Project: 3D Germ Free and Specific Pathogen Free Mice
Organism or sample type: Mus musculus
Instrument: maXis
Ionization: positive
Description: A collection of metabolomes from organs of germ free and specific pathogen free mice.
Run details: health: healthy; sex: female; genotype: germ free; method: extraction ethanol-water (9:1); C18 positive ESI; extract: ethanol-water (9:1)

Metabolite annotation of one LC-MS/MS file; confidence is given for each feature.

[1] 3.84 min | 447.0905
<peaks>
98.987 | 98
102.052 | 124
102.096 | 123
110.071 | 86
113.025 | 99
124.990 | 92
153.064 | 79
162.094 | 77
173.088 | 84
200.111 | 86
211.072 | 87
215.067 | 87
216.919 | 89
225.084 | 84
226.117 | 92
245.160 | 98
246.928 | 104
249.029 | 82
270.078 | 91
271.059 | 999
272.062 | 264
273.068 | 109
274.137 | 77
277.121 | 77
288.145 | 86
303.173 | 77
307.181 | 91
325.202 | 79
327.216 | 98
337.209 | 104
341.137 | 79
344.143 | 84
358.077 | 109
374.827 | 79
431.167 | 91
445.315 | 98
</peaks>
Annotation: Ion formula C21H19O11+; adduct and structure open. Likely class: Flavonoids.
Ranked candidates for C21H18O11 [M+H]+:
- O=C(O)C1OC(Oc2ccc(-c3coc4cc(O)cc(O)c4c3=O)cc2)C(O)C(O)C1O: 0.07
- O=C(O)C1OC(Oc2cc(O)c3c(=O)c(-c4ccc(O)cc4)coc3c2)C(O)C(O)C1O: 0.05
- other: 0.88
Fragment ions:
- m/z 271.059 C15H11O5+

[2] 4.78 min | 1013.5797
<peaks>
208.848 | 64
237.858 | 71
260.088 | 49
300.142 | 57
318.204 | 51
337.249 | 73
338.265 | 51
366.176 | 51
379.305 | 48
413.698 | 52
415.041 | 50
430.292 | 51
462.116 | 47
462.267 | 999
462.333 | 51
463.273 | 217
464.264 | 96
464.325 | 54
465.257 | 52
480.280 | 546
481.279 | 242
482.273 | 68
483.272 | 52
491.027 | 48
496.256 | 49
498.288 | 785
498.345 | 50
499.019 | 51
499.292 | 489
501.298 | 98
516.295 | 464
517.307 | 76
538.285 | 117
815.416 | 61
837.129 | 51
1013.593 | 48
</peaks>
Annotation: Ion formula C52H89N2O13S2+; adduct and structure open. Another ion of the same compound would help confirm this.
Fragment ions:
- m/z 815.416 C40H67N2O11S2+
- m/z 337.249 C19H33N2O3+
- m/z 300.142 C18H22NOS+

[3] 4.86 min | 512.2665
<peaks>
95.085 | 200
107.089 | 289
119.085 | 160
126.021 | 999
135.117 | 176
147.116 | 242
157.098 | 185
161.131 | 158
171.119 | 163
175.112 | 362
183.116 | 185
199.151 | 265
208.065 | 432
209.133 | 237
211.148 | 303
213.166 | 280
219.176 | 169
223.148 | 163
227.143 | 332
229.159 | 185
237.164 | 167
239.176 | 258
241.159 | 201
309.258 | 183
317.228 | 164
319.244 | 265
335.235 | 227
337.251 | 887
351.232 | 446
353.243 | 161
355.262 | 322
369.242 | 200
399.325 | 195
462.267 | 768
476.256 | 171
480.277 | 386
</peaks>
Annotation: Tentative composition C26H42NO7S+. Likely class: Steroids and steroid derivatives.
Fragment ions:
- m/z 369.242 C24H33O3+
- m/z 355.262 C24H35O2+
- m/z 351.232 C24H31O2+
- m/z 337.251 C24H33O+
- m/z 335.235 C24H31O+
- m/z 309.258 C23H33+
- m/z 241.159 C17H21O+
- m/z 237.164 C18H21+
- m/z 229.159 C16H21O+
- m/z 227.143 C16H19O+
- m/z 223.148 C17H19+
- m/z 213.166 C13H25S+
- m/z 211.148 C16H19+
- m/z 209.133 C16H17+
- m/z 208.065 C7H14NO4S+
- m/z 199.151 C12H23S+
- m/z 183.116 C14H15+
- m/z 175.112 C12H15O+
- m/z 135.117 C10H15+
- m/z 126.021 C2H8NO3S+
- m/z 119.085 C9H11+
- m/z 95.085 C7H11+

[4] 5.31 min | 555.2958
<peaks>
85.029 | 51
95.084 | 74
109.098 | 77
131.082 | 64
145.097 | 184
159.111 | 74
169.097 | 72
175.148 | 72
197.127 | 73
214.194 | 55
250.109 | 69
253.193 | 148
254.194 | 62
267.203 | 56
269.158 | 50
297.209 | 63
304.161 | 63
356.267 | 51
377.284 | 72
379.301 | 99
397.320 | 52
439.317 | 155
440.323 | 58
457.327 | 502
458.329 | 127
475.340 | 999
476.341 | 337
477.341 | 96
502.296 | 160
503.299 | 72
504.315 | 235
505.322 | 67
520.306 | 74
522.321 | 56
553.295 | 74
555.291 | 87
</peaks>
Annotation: C27H48NaO8S+; most likely C27H48O8S as [M+Na]+. No structure assigned. Likely class: Steroids and steroid derivatives.
Fragment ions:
- m/z 555.291 C27H48NaO8S+ precursor
- m/z 475.340 C27H48NaO5+ (loss of SO3)
- m/z 457.327 C27H46NaO4+ (loss of H2O4S)
- m/z 377.284 C22H42NaOS+
- m/z 269.158 C15H25O2S+
- m/z 175.148 C13H19+
- m/z 85.029 C4H5O2+

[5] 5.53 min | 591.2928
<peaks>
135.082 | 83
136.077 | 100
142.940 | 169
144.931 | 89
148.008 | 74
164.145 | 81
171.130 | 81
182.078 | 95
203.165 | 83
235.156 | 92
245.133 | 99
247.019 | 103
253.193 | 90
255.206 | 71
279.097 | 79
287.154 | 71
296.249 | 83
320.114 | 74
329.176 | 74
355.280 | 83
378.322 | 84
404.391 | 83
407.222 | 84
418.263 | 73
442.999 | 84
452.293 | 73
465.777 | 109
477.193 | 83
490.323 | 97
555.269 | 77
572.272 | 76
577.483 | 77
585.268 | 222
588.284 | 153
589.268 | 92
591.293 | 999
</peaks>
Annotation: Unassigned.

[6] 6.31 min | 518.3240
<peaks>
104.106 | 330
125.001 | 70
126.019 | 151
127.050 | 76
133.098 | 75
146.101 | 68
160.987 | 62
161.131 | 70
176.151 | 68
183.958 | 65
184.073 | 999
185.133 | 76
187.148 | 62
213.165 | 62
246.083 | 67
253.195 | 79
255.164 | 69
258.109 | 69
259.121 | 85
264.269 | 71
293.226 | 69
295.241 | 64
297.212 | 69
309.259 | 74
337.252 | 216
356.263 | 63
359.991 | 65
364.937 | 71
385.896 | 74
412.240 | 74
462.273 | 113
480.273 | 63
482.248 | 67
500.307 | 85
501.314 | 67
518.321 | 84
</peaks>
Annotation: Lipid: LPC 18:3 (C26H48NO7P, [M+H]+). The chain is known only by its carbons and double bonds.
Fragment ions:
- m/z 518.321 C26H49NO7P+ precursor
- m/z 309.259 C23H33+
- m/z 295.241 C15H36O3P+
- m/z 264.269 C18H34N+
- m/z 258.109 C8H21NO6P+
- m/z 253.195 C19H25+
- m/z 187.148 C14H19+
- m/z 185.133 C14H17+
- m/z 184.073 C5H15NO4P+
- m/z 126.019 C5H4NO3+
- m/z 125.001 C2H6O4P+

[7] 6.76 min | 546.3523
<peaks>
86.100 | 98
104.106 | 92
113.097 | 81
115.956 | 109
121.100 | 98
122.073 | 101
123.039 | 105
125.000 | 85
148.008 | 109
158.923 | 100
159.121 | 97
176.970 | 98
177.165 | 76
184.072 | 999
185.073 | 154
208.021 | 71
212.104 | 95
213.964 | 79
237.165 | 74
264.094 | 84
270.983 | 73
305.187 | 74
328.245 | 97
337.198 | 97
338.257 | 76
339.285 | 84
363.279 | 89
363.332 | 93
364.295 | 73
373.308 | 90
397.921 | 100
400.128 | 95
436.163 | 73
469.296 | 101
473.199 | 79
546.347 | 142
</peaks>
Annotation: Fragments are those of a lysophosphatidylcholine. Mass fits LPC 20:3, C28H52NO7P, as [M+H]+.
Fragment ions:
- m/z 469.296 C25H44NO5P+•
- m/z 373.308 C25H41O2+
- m/z 305.187 C15H30O4P+
- m/z 237.165 C18H21+
- m/z 212.104 C7H19NO4P+
- m/z 184.072 C9H12O4+•
- m/z 125.000 C2H6O4P+
- m/z 113.097 C7H13O+
- m/z 104.106 C5H14NO+

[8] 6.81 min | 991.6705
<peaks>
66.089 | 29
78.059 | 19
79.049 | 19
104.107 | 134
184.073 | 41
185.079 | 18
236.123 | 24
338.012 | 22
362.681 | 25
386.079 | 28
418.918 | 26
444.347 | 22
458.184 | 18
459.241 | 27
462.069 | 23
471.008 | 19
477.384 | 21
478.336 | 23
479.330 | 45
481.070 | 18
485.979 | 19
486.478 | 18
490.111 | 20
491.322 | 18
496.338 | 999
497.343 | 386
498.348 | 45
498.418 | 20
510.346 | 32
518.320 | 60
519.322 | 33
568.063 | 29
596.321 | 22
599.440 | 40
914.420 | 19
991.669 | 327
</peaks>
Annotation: Ion formula C48H101N2O14P2+; adduct and structure open. Likely class: Glycerophospholipids.
Fragment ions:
- m/z 991.669 C48H101N2O14P2+ precursor
- m/z 496.338 C24H51NO7P+
- m/z 184.073 C5H15NO4P+
- m/z 104.107 C5H14NO+

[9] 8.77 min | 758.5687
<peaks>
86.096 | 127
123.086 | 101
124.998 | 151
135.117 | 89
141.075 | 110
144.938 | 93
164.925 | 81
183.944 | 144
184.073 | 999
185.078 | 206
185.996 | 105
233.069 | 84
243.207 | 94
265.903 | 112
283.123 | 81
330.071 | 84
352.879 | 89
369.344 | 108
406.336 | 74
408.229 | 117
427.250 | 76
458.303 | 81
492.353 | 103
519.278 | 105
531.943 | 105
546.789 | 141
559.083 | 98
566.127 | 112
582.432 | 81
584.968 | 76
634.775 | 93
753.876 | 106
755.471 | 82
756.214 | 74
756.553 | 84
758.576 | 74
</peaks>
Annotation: Level 3: PC 34:2 | C42H80NO8P | [M+H]+.
Fragment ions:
- m/z 758.576 C42H81NO8P+ precursor
- m/z 458.303 C24H45NO5P+
- m/z 408.229 C22H35NO4P+
- m/z 184.073 C5H15NO4P+
- m/z 135.117 C10H15+
- m/z 86.096 C5H12N+

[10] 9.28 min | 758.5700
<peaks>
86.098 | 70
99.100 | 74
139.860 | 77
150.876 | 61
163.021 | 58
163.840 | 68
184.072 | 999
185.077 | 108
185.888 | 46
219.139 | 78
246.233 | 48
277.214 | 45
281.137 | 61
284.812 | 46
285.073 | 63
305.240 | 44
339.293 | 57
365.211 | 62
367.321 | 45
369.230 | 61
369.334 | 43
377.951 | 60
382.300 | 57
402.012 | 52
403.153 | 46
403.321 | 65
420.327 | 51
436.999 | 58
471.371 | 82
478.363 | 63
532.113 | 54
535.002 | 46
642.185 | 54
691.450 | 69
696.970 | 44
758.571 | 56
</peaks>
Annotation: Fragments are those of a phosphatidylcholine. Mass fits PC 34:2, C42H80NO8P, as [M+H]+.
Fragment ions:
- m/z 758.571 C42H81NO8P+ precursor
- m/z 478.363 C25H53NO5P+
- m/z 403.321 C26H43O3+
- m/z 369.334 C23H45O3+
- m/z 367.321 C23H43O3+
- m/z 285.073 C9H18O8P+
- m/z 281.137 C15H21O5+
- m/z 219.139 C14H19O2+

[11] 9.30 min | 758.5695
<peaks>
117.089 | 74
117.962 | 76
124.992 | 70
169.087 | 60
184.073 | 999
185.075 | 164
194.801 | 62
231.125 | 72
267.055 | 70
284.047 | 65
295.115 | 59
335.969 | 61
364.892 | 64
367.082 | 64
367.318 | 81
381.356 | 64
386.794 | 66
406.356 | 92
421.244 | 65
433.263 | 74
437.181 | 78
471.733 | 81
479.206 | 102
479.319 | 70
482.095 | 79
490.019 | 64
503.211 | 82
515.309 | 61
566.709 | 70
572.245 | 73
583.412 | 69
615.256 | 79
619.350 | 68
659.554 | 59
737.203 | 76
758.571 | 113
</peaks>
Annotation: Lipid: PC 34:2 (C42H80NO8P, [M+H]+).
Fragment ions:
- m/z 758.571 C42H81NO8P+ precursor
- m/z 583.412 C33H60O6P+
- m/z 184.073 C5H15NO4P+
- m/z 169.087 C9H13O3+
